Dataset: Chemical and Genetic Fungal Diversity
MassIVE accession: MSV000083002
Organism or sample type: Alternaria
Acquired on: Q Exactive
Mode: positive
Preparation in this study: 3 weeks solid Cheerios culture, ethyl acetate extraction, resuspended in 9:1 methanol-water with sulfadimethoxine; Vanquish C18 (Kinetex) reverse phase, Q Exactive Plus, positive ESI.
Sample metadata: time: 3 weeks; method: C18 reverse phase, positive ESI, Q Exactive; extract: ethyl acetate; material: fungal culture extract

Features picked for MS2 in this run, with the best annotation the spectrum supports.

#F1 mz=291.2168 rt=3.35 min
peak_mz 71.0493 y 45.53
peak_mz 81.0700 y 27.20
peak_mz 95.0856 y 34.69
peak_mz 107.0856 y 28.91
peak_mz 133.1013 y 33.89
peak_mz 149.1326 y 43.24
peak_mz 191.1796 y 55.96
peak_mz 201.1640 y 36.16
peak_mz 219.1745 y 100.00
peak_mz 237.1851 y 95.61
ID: Likely formula C15H30O5 ([M+H]+, ion C15H31O5+).
Assigned peaks: 237.1851 C15H25O2+ (3 H2O lost); 219.1745 C15H23O+ (H8O4 lost); 201.1640 C15H21+ (H10O5 lost); 191.1796 C14H23+; 149.1326 C11H17+; 133.1013 C10H13+; 107.0856 C8H11+; 95.0856 C7H11+; 81.0700 C6H9+; 71.0493 C4H7O+

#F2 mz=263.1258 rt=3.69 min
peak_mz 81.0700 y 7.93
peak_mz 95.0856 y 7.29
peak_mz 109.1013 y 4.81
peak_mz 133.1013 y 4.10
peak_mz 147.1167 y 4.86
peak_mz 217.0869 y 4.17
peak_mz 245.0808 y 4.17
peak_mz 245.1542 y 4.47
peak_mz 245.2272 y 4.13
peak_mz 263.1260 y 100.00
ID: The ion is C13H20NaO4+. Another ion of the same compound would help confirm this.
Assigned peaks: 263.1260 precursor; 147.1167 C11H15+; 133.1013 C10H13+; 109.1013 C8H13+; 95.0856 C7H11+; 81.0700 C6H9+

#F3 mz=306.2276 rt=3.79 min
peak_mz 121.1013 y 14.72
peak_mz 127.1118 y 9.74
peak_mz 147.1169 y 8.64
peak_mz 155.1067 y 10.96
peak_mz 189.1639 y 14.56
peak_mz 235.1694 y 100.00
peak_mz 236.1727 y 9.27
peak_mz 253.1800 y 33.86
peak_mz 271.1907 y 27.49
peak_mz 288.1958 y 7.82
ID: Likely formula C15H28O5 ([M+NH4]+, ion C15H32NO5+).
Assigned peaks: 271.1907 C15H27O4+ (H2O + NH3 lost); 253.1800 C15H25O3+ (2 H2O + NH3 lost); 235.1694 C15H23O2+ (H9NO3 lost); 189.1639 C14H21+; 155.1067 C9H15O2+; 147.1169 C11H15+; 127.1118 C8H15O+; 121.1013 C9H13+

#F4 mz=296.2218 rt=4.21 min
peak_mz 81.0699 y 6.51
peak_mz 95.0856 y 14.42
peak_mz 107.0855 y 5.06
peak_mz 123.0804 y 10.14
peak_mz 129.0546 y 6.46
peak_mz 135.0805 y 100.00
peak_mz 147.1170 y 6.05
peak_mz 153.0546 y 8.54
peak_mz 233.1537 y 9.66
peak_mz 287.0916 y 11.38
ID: Likely formula C17H26O3 ([M+NH4]+, ion C17H30NO3+).
Assigned peaks: 233.1537 C15H21O2+ (C2H9NO lost); 153.0546 C8H9O3+; 147.1170 C11H15+; 135.0805 C9H11O+; 129.0546 C6H9O3+; 123.0804 C8H11O+; 107.0855 C8H11+; 95.0856 C7H11+; 81.0699 C6H9+

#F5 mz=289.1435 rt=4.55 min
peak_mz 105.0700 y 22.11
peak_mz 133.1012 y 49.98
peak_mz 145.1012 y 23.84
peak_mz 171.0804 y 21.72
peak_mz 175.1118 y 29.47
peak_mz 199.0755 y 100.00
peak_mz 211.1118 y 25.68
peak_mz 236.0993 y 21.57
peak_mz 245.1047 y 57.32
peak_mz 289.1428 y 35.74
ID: The ion is C17H21O4+.
Assigned peaks: 289.1428 precursor; 211.1118 C15H15O+ (C2H6O3 lost); 199.0755 C13H11O2+ (C4H10O2 lost); 175.1118 C12H15O+; 171.0804 C12H11O+; 145.1012 C11H13+; 133.1012 C10H13+; 105.0700 C8H9+

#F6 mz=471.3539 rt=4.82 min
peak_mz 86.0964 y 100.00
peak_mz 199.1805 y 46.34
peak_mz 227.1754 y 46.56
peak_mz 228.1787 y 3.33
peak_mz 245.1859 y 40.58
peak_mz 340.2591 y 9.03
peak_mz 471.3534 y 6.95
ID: Likely formula C24H46N4O5 ([M+H]+, ion C24H47N4O5+).
Assigned peaks: 471.3534 precursor; 340.2591 C18H34N3O3+; 245.1859 C12H25N2O3+; 227.1754 C12H23N2O2+; 199.1805 C11H23N2O+; 86.0964 C5H12N+

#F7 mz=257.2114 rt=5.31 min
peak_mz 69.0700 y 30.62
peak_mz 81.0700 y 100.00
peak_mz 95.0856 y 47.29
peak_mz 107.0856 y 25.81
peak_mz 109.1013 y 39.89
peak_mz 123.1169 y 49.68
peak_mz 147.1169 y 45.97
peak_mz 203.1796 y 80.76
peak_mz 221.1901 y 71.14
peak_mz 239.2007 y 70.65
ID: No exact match. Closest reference: 16-hydroxypalmitic acid, O=C(O)CCCCCCCCCCCCCCCO ([M+H]+ 273.2424), shifted by -16.0313 (-CH4). Likely C15H28O3, observed as [M+H]+. Treat the relationship as a lead only.
Assigned peaks: 239.2007 C15H27O2+ (H2O lost); 221.1901 C15H25O+ (2 H2O lost); 203.1796 C15H23+ (3 H2O lost); 123.1169 C9H15+; 109.1013 C8H13+; 107.0856 C8H11+; 95.0856 C7H11+; 81.0700 C6H9+; 69.0700 C5H9+

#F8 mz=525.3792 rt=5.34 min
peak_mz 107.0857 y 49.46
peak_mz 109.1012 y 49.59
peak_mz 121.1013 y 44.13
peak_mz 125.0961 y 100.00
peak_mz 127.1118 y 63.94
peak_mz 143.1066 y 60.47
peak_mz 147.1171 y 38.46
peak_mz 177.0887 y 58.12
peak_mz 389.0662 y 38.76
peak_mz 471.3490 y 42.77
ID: Likely formula C30H52O7 ([M+H]+, ion C30H53O7+). Class: Prenol lipids.
Assigned peaks: 147.1171 C11H15+; 143.1066 C8H15O2+; 127.1118 C8H15O+; 125.0961 C8H13O+; 121.1013 C9H13+; 109.1012 C8H13+; 107.0857 C8H11+
Chance of each structure for C30H52O7 [M+H]+: Pseudodehydrothyrsiferol, C=C(CCC(O)C1(C)CCC(C(C)(C)O)O1)C1CCC2OC(C3(C)CCC(C(C)(C)O)O3)CCC2(C)O1 (8%); CC(CO)C1CCC(C)(C2CCC(C)(C3CCC(C4(C)CCC(C5(C)CCC(C(C)(C)O)O5)O4)O3)O2)O1 (3%); other (89%)

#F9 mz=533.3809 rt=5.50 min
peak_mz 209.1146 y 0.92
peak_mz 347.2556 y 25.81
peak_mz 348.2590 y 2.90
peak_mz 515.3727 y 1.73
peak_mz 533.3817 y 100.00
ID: Likely formula C30H54O6 ([M+Na]+, ion C30H54NaO6+). Class: Prenol lipids.
Assigned peaks: 533.3817 precursor; 515.3727 C30H52NaO5+ (H2O lost); 347.2556 C20H36NaO3+

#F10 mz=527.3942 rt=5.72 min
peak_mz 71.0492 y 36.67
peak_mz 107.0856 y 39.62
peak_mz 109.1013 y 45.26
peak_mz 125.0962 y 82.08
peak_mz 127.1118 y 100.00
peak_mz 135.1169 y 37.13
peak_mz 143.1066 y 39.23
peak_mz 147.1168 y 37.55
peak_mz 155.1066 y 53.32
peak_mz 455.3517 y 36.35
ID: Likely formula C30H54O7 ([M+H]+, ion C30H55O7+). Class: Prenol lipids.
Assigned peaks: 455.3517 C30H47O3+ (H8O4 lost); 155.1066 C9H15O2+; 147.1168 C11H15+; 143.1066 C8H15O2+; 135.1169 C10H15+; 127.1118 C8H15O+; 125.0962 C8H13O+; 109.1013 C8H13+; 107.0856 C8H11+; 71.0492 C4H7O+

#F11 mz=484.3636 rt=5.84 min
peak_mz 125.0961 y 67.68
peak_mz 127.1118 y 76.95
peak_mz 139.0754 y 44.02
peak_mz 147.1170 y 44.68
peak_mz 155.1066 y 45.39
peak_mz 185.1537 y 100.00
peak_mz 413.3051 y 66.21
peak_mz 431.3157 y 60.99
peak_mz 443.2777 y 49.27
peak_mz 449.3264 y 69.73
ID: Likely formula C27H46O6 ([M+NH4]+, ion C27H50NO6+).
Assigned peaks: 449.3264 C27H45O5+ (H2O + NH3 lost); 431.3157 C27H43O4+ (2 H2O + NH3 lost); 413.3051 C27H41O3+ (H9NO3 lost); 185.1537 C11H21O2+; 155.1066 C9H15O2+; 147.1170 C11H15+; 139.0754 C8H11O2+; 127.1118 C8H15O+; 125.0961 C8H13O+

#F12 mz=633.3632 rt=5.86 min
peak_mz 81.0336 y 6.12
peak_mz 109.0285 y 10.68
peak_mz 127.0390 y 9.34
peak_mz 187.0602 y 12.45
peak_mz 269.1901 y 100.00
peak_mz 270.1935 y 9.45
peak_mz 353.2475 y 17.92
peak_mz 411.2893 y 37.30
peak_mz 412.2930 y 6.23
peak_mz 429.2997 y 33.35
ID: Likely formula C35H52O10 ([M+H]+, ion C35H53O10+). Class: Steroids and steroid derivatives.
Assigned peaks: 429.2997 C27H41O4+; 411.2893 C27H39O3+; 353.2475 C24H33O2+; 269.1901 C19H25O+; 187.0602 C8H11O5+; 127.0390 C6H7O3+; 109.0285 C6H5O2+; 81.0336 C5H5O+
